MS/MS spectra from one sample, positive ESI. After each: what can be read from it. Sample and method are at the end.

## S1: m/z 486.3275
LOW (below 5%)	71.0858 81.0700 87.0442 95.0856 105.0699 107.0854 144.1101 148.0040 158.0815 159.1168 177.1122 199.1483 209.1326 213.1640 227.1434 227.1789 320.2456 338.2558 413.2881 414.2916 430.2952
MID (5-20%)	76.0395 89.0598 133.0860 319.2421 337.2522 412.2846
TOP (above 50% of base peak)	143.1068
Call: C22H48NO10+; most likely C22H44O10 as [M+NH4]+. No structure assigned. Eluted at 269 s.
Fragment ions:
  209.1326 C16H17+
  143.1068 C8H15O2+
  89.0598 C4H9O2+
Candidates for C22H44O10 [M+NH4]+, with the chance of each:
  CCCCCC(=O)OCCOCCOCCOCCOCCOCCOCCOCCO, p=0.53
  not listed, p=0.47

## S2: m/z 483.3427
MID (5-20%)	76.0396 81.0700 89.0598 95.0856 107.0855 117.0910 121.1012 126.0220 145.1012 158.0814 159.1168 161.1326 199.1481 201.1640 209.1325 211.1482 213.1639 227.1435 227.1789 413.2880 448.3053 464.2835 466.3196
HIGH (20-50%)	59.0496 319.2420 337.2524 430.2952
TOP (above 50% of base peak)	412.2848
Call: C26H43NO6, [M+NH4]+: glycocholic acid or an isomer (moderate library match). CC(CCC(O)=NCC(=O)O)C1CCC2C3C(O)CC4CC(O)CCC4(C)C3CC(O)C12C. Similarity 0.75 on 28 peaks. Eluted at 271 s.
Fragment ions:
  430.2952 C26H40NO4+ (2 H2O + NH3 lost)
  412.2848 C26H38NO3+ (H9NO3 lost)
  337.2524 C24H33O+
  319.2420 C24H31+
  227.1789 C17H23+
  227.1435 C16H19O+
  213.1639 C16H21+
  211.1482 C16H19+
  209.1325 C16H17+
  201.1640 C15H21+
  199.1481 C15H19+
  161.1326 C12H17+
  159.1168 C12H15+
  158.0814 C7H12NO3+
  145.1012 C11H13+
  121.1012 C9H13+
  107.0855 C8H11+
  95.0856 C7H11+
  81.0700 C6H9+
  76.0396 C2H6NO2+

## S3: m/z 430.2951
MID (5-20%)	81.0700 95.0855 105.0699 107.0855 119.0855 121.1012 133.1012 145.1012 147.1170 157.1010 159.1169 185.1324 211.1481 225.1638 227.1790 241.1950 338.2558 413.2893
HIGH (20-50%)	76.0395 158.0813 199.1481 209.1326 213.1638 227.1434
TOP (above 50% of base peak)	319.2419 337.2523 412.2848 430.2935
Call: Ion formula C26H40NO4+; adduct and structure open. Eluted at 272 s.
Fragment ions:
  430.2935 C26H40NO4+ (precursor)
  412.2848 C26H38NO3+ (H2O lost)
  337.2523 C24H33O+ (C2H7NO3 lost)
  319.2419 C24H31+
  241.1950 C18H25+
  227.1790 C17H23+
  227.1434 C16H19O+
  225.1638 C17H21+
  213.1638 C16H21+
  211.1481 C16H19+
  209.1326 C16H17+
  199.1481 C15H19+
  185.1324 C14H17+
  159.1169 C12H15+
  158.0813 C7H12NO3+
  157.1010 C12H13+
  147.1170 C11H15+
  145.1012 C11H13+
  121.1012 C9H13+
  119.0855 C9H11+
  107.0855 C8H11+
  105.0699 C8H9+
  95.0855 C7H11+
  81.0700 C6H9+
  76.0395 C2H6NO2+

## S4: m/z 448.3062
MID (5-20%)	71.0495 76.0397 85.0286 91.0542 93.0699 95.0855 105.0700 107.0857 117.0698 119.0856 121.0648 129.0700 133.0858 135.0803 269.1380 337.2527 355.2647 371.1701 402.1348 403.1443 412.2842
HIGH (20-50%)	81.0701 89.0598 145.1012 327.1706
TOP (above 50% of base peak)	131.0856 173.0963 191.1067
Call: Ion formula C26H42NO5+; adduct and structure open. Class: Steroids and steroid derivatives. Eluted at 274 s.
Fragment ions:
  412.2842 C26H38NO3+ (2 H2O lost)
  355.2647 C24H35O2+ (C2H7NO3 lost)
  337.2527 C24H33O+
  269.1380 C14H21O5+
  191.1067 C12H15O2+
  173.0963 C12H13O+
  145.1012 C11H13+
  135.0803 C9H11O+
  131.0856 C10H11+
  129.0700 C10H9+
  121.0648 C8H9O+
  119.0856 C9H11+
  117.0698 C9H9+
  107.0857 C8H11+
  105.0700 C8H9+
  95.0855 C7H11+
  93.0699 C7H9+
  91.0542 C7H7+
  85.0286 C4H5O2+
  81.0701 C6H9+
  76.0397 C2H6NO2+
  71.0495 C4H7O+

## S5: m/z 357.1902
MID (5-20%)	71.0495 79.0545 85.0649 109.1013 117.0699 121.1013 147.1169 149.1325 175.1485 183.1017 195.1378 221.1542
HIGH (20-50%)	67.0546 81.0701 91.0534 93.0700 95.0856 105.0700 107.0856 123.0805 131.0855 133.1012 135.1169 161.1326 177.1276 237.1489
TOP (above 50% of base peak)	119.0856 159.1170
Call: Ion formula C18H29O7+; adduct and structure open. Eluted at 276 s.
Fragment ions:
  237.1489 C14H21O3+
  221.1542 C14H21O2+
  195.1378 C12H19O2+
  183.1017 C10H15O3+
  177.1276 C12H17O+
  175.1485 C13H19+
  161.1326 C12H17+
  159.1170 C12H15+
  149.1325 C11H17+
  147.1169 C11H15+
  135.1169 C10H15+
  131.0855 C10H11+
  123.0805 C8H11O+
  121.1013 C9H13+
  119.0856 C9H11+
  117.0699 C9H9+
  109.1013 C8H13+
  107.0856 C8H11+
  105.0700 C8H9+
  95.0856 C7H11+
  93.0700 C7H9+
  91.0534 C7H7+
  85.0649 C5H9O+
  81.0701 C6H9+
  79.0545 C6H7+
  71.0495 C4H7O+
  67.0546 C5H7+

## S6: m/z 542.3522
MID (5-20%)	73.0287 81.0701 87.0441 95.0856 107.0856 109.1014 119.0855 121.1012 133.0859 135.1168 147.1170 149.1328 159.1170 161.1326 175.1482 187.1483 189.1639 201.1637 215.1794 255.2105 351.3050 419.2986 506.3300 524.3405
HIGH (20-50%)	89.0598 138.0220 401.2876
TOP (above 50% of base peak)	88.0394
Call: C29H52NO6S+; most likely C29H51NO6S as [M+H]+. No structure assigned. Class: Steroids and steroid derivatives. Eluted at 277 s.
Fragment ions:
  524.3405 C29H50NO5S+ (H2O lost)
  506.3300 C29H48NO4S+ (2 H2O lost)
  419.2986 C26H43O2S+
  401.2876 C26H41OS+
  351.3050 C26H39+
  255.2105 C19H27+
  215.1794 C16H23+
  201.1637 C15H21+
  189.1639 C14H21+
  187.1483 C14H19+
  175.1482 C13H19+
  161.1326 C12H17+
  159.1170 C12H15+
  149.1328 C11H17+
  147.1170 C11H15+
  138.0220 C3H8NO3S+
  135.1168 C10H15+
  121.1012 C9H13+
  119.0855 C9H11+
  109.1014 C8H13+
  107.0856 C8H11+
  95.0856 C7H11+
  88.0394 C3H6NO2+
  87.0441 C4H7O2+
  81.0701 C6H9+
  73.0287 C3H5O2+

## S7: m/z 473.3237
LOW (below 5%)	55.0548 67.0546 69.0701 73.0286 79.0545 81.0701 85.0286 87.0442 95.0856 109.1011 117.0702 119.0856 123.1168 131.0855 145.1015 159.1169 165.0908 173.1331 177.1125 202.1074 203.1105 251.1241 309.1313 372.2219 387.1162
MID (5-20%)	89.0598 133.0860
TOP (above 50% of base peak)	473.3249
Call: C27H46NaO5+; most likely C27H46O5 as [M+Na]+. No structure assigned. Eluted at 279 s.
Fragment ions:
  473.3249 C27H46NaO5+ (precursor)
  173.1331 C13H17+
  165.0908 C10H13O2+
  159.1169 C12H15+
  145.1015 C11H13+
  131.0855 C10H11+
  123.1168 C9H15+
  119.0856 C9H11+
  117.0702 C9H9+
  109.1011 C8H13+
  95.0856 C7H11+
  87.0442 C4H7O2+
  85.0286 C4H5O2+
  81.0701 C6H9+
  79.0545 C6H7+
  73.0286 C3H5O2+
  69.0701 C5H9+
  67.0546 C5H7+
  55.0548 C4H7+

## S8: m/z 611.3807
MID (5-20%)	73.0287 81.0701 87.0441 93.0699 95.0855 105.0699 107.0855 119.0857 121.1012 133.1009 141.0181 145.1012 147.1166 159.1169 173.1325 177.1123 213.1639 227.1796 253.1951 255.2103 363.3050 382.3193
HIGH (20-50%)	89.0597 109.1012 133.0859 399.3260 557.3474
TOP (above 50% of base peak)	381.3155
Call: Ion formula C33H55O10+; adduct and structure open. Eluted at 281 s.
Fragment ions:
  557.3474 C33H49O7+ (3 H2O lost)
  399.3260 C27H43O2+
  381.3155 C27H41O+
  255.2103 C19H27+
  253.1951 C19H25+
  227.1796 C17H23+
  213.1639 C16H21+
  177.1123 C8H17O4+
  173.1325 C13H17+
  159.1169 C12H15+
  147.1166 C11H15+
  145.1012 C11H13+
  141.0181 C6H5O4+
  121.1012 C9H13+
  119.0857 C9H11+
  109.1012 C8H13+
  107.0855 C8H11+
  105.0699 C8H9+
  95.0855 C7H11+
  93.0699 C7H9+
  89.0597 C4H9O2+
  87.0441 C4H7O2+
  81.0701 C6H9+
  73.0287 C3H5O2+

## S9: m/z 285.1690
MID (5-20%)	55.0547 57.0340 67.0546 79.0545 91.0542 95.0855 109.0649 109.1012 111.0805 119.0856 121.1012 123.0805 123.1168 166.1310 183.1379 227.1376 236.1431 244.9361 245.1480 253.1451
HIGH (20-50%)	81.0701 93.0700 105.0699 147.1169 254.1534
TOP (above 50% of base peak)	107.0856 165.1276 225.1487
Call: C15H25O5+; most likely C15H24O5 as [M+H]+. No structure assigned. Eluted at 282 s.
Fragment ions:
  225.1487 C13H21O3+ (C2H4O2 lost)
  183.1379 C11H19O2+
  165.1276 C11H17O+
  147.1169 C11H15+
  123.1168 C9H15+
  123.0805 C8H11O+
  121.1012 C9H13+
  119.0856 C9H11+
  111.0805 C7H11O+
  109.1012 C8H13+
  109.0649 C7H9O+
  107.0856 C8H11+
  105.0699 C8H9+
  95.0855 C7H11+
  93.0700 C7H9+
  91.0542 C7H7+
  81.0701 C6H9+
  79.0545 C6H7+
  67.0546 C5H7+
  57.0340 C3H5O+
  55.0547 C4H7+

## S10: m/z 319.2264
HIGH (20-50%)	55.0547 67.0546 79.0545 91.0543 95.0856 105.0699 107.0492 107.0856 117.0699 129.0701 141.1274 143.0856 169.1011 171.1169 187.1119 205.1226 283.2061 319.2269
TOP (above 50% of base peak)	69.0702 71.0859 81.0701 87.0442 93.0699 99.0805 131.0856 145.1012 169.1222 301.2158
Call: Ion formula C20H31O3+; adduct and structure open. Eluted at 282 s.
Fragment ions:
  319.2269 C20H31O3+ (precursor)
  301.2158 C20H29O2+ (H2O lost)
  283.2061 C20H27O+ (2 H2O lost)
  205.1226 C13H17O2+
  187.1119 C13H15O+
  171.1169 C13H15+
  169.1222 C10H17O2+
  169.1011 C13H13+
  145.1012 C11H13+
  143.0856 C11H11+
  141.1274 C9H17O+
  131.0856 C10H11+
  129.0701 C10H9+
  117.0699 C9H9+
  107.0856 C8H11+
  107.0492 C7H7O+
  105.0699 C8H9+
  99.0805 C6H11O+
  95.0856 C7H11+
  93.0699 C7H9+
  91.0543 C7H7+
  87.0442 C4H7O2+
  81.0701 C6H9+
  79.0545 C6H7+
  71.0859 C5H11+
  69.0702 C5H9+
  67.0546 C5H7+
  55.0547 C4H7+

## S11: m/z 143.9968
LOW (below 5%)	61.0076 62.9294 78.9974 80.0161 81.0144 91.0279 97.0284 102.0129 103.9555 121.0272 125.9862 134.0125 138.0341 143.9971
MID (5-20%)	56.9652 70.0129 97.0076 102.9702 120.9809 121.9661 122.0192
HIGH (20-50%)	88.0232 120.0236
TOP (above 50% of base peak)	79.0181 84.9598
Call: Unassigned. Eluted at 285 s.

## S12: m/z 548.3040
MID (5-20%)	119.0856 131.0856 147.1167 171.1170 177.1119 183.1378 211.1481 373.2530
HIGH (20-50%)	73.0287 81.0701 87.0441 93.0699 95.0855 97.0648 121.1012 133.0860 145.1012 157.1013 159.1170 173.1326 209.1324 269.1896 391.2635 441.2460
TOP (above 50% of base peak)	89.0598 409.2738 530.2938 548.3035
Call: Ion formula C30H46NO6S+; adduct and structure open. Eluted at 285 s.
Fragment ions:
  548.3035 C30H46NO6S+ (precursor)
  530.2938 C30H44NO5S+ (H2O lost)
  441.2460 C27H37O3S+
  409.2738 C27H37O3+
  391.2635 C27H35O2+
  373.2530 C27H33O+
  269.1896 C19H25O+
  211.1481 C16H19+
  209.1324 C16H17+
  183.1378 C11H19O2+
  173.1326 C13H17+
  171.1170 C13H15+
  159.1170 C12H15+
  157.1013 C12H13+
  147.1167 C11H15+
  145.1012 C11H13+
  131.0856 C10H11+
  121.1012 C9H13+
  119.0856 C9H11+
  97.0648 C6H9O+
  95.0855 C7H11+
  93.0699 C7H9+
  87.0441 C4H7O2+
  81.0701 C6H9+
  73.0287 C3H5O2+

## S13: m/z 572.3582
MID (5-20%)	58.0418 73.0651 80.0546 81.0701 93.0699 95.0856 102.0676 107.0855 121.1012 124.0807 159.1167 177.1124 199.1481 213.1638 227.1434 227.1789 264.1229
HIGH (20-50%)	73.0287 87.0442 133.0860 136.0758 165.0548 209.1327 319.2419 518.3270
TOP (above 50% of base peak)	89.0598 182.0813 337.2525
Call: Tyr-CA, CC(CCC(=O)NC(Cc1ccc(O)cc1)C(=O)O)C1CCC2C3C(O)CC4CC(O)CCC4(C)C3CC(O)C12C or a close isomer (C33H49NO7, [M+H]+). Class: Steroids and steroid derivatives. Eluted at 286 s.
Fragment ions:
  518.3270 C33H44NO4+ (3 H2O lost)
  337.2525 C24H33O+
  319.2419 C24H31+
  264.1229 C14H18NO4+
  227.1789 C17H23+
  227.1434 C16H19O+
  213.1638 C16H21+
  209.1327 C16H17+
  199.1481 C15H19+
  182.0813 C9H12NO3+
  165.0548 C9H9O3+
  159.1167 C12H15+
  136.0758 C8H10NO+
  121.1012 C9H13+
  107.0855 C8H11+
  95.0856 C7H11+
  93.0699 C7H9+
  87.0442 C4H7O2+
  81.0701 C6H9+
  73.0651 C4H9O+
  73.0287 C3H5O2+
Candidates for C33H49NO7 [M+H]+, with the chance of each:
  Tyr-CA, CC(CCC(=O)NC(Cc1ccc(O)cc1)C(=O)O)C1CCC2C3C(O)CC4CC(O)CCC4(C)C3CC(O)C12C, p=0.14
  not listed, p=0.86

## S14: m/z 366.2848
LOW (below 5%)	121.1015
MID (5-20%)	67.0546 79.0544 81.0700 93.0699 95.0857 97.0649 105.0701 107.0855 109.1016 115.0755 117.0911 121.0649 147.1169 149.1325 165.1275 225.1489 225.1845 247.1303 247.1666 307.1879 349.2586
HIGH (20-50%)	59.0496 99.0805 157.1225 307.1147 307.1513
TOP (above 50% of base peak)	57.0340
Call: C18H40NO6+; most likely C18H36O6 as [M+NH4]+. No structure assigned. Eluted at 287 s.
Fragment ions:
  349.2586 C18H37O6+ (NH3 lost)
  165.1275 C11H17O+
  157.1225 C9H17O2+
  149.1325 C11H17+
  147.1169 C11H15+
  121.1015 C9H13+
  121.0649 C8H9O+
  117.0911 C6H13O2+
  115.0755 C6H11O2+
  109.1016 C8H13+
  107.0855 C8H11+
  105.0701 C8H9+
  99.0805 C6H11O+
  97.0649 C6H9O+
  95.0857 C7H11+
  93.0699 C7H9+
  81.0700 C6H9+
  79.0544 C6H7+
  67.0546 C5H7+
  59.0496 C3H7O+
  57.0340 C3H5O+
Candidates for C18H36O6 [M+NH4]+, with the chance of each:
  1,5,9,13,17,21-hexaoxacyclotetracosane, C1COCCCOCCCOCCCOCCCOCCCOC1, p=0.08
  CC1COC(C)COC(C)COC(C)COC(C)COC(C)CO1, p=0.06
  C=CCOCC(C)OCC(C)OCC(C)OCC(C)OCC(C)O, p=0.04
  not listed, p=0.82

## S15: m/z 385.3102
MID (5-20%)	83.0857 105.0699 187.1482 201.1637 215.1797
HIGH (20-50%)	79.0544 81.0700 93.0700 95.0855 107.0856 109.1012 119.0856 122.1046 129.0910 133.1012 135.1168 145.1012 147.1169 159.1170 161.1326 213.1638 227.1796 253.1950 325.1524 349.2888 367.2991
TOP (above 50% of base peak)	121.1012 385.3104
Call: Ion formula C26H41O2+; adduct and structure open. Class: Steroids and steroid derivatives. Eluted at 291 s.
Fragment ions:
  385.3104 C26H41O2+ (precursor)
  367.2991 C26H39O+ (H2O lost)
  349.2888 C26H37+ (2 H2O lost)
  253.1950 C19H25+
  227.1796 C17H23+
  215.1797 C16H23+
  213.1638 C16H21+
  201.1637 C15H21+
  187.1482 C14H19+
  161.1326 C12H17+
  159.1170 C12H15+
  147.1169 C11H15+
  145.1012 C11H13+
  135.1168 C10H15+
  129.0910 C7H13O2+
  121.1012 C9H13+
  119.0856 C9H11+
  109.1012 C8H13+
  107.0856 C8H11+
  105.0699 C8H9+
  95.0855 C7H11+
  93.0700 C7H9+
  83.0857 C6H11+
  81.0700 C6H9+
  79.0544 C6H7+

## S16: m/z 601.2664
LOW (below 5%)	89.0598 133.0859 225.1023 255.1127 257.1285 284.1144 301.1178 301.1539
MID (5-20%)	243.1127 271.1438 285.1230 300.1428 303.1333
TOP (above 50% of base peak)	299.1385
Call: Ion formula C33H37N4O7+; adduct and structure open. Class: Tetrapyrroles and derivatives. Eluted at 292 s.
Fragment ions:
  303.1333 C16H19N2O4+
  299.1385 C17H19N2O3+
  285.1230 C16H17N2O3+
  271.1438 C16H19N2O2+
  243.1127 C14H15N2O2+

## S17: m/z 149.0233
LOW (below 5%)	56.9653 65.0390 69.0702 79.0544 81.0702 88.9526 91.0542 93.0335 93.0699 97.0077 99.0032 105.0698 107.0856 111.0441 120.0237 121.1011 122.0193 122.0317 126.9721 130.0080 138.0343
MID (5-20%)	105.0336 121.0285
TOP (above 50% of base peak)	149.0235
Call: Ion formula C8H5O3+; adduct and structure open. Eluted at 295 s.
Fragment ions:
  149.0235 C8H5O3+ (precursor)
  121.0285 C7H5O2+ (CO lost)
  105.0336 C7H5O+ (CO2 lost)
  93.0335 C6H5O+ (C2O2 lost)
  65.0390 C5H5+ (C3O3 lost)

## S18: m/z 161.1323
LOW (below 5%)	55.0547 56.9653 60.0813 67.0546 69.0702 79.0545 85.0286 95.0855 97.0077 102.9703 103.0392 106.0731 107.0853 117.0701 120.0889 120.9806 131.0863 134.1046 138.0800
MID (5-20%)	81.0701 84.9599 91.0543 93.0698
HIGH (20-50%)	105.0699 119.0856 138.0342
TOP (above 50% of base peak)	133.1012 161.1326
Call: Ion formula C12H17+; adduct and structure open. Eluted at 296 s.
Fragment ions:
  161.1326 C12H17+ (precursor)
  119.0856 C9H11+ (C3H6 lost)
  105.0699 C8H9+ (C4H8 lost)
  95.0855 C7H11+ (C5H6 lost)
  93.0698 C7H9+ (C5H8 lost)
  91.0543 C7H7+ (C5H10 lost)
  81.0701 C6H9+ (C6H8 lost)
  69.0702 C5H9+ (C7H8 lost)
  67.0546 C5H7+ (C7H10 lost)
  55.0547 C4H7+
Candidates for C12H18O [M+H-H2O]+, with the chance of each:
  CC1(C)C2CC=C(C3(O)CC3)C1C2, p=0.06
  2-ethenyl-6-ethylidenebicyclo[2.2.2]octan-2-ol, C=CC1(O)CC2CCC1C(=CC)C2, p=0.06
  not listed, p=0.88

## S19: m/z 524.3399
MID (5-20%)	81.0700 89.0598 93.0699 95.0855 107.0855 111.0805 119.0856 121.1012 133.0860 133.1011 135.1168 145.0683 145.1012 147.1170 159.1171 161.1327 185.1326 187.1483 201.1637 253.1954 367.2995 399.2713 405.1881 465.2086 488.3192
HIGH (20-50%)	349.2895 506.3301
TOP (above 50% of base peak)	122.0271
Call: C29H50NO5S+; most likely C29H49NO5S as [M+H]+. No structure assigned. Class: Steroids and steroid derivatives. Eluted at 303 s.
Fragment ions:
  506.3301 C29H48NO4S+ (H2O lost)
  488.3192 C29H46NO3S+ (2 H2O lost)
  399.2713 C26H39OS+
  367.2995 C26H39O+
  349.2895 C26H37+
  253.1954 C19H25+
  201.1637 C15H21+
  187.1483 C14H19+
  185.1326 C14H17+
  161.1327 C12H17+
  159.1171 C12H15+
  147.1170 C11H15+
  145.1012 C11H13+
  145.0683 C7H13OS+
  135.1168 C10H15+
  122.0271 C3H8NO2S+
  121.1012 C9H13+
  119.0856 C9H11+
  111.0805 C7H11O+
  107.0855 C8H11+
  95.0855 C7H11+
  93.0699 C7H9+
  81.0700 C6H9+

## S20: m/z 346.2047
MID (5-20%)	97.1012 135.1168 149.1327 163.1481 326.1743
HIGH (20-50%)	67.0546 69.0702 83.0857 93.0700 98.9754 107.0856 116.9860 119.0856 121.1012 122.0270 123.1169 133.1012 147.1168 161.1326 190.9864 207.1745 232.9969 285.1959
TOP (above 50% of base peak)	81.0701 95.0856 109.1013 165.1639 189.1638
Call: Ion formula C17H32NO4S+; adduct and structure open. Eluted at 309 s.
Fragment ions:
  207.1745 C14H23O+
  189.1638 C14H21+
  165.1639 C12H21+
  163.1481 C12H19+
  161.1326 C12H17+
  149.1327 C11H17+
  147.1168 C11H15+
  135.1168 C10H15+
  123.1169 C9H15+
  122.0270 C3H8NO2S+
  121.1012 C9H13+
  119.0856 C9H11+
  109.1013 C8H13+
  107.0856 C8H11+
  98.9754 H3O4S+
  97.1012 C7H13+
  95.0856 C7H11+
  93.0700 C7H9+
  83.0857 C6H11+
  81.0701 C6H9+
  69.0702 C5H9+
  67.0546 C5H7+

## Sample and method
Sample origin: Homo sapiens
Mass spectrometer: Q Exactive
Study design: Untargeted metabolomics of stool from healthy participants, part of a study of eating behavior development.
Method: C18 RP-UHPLC, Q Exactive, positive mode
Extract: ethanol-water (9:1)
Material: stool
Clinical group: healthy
Dataset: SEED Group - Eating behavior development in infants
